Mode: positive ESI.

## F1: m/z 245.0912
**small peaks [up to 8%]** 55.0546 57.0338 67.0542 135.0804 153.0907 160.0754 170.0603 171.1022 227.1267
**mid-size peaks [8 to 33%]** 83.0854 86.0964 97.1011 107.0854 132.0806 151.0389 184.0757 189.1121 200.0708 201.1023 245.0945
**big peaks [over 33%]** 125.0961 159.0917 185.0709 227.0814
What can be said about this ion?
Tentative composition C13H13N2O3+. RT = 217 s.
Annotated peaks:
55.0546 C4H7+
57.0338 C3H5O+
67.0542 C5H7+
132.0806 C9H10N+
135.0804 C9H11O+
151.0389 C8H7O3+ (loss of C5H6N2)
159.0917 C10H11N2+ (loss of C3H2O3)
160.0754 C10H10NO+ (loss of C3H3NO2)
170.0603 C11H8NO+ (loss of C2H5NO2)
184.0757 C12H10NO+ (loss of CH3NO2)
185.0709 C11H9N2O+ (loss of C2H4O2)
200.0708 C12H10NO2+ (loss of CH3NO)
201.1023 C12H13N2O+ (loss of CO2)
227.0814 C13H11N2O2+ (loss of H2O)
245.0945 C13H13N2O3+ precursor

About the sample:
Source: Ursus arctos
Mass spectrometer: Q Exactive
This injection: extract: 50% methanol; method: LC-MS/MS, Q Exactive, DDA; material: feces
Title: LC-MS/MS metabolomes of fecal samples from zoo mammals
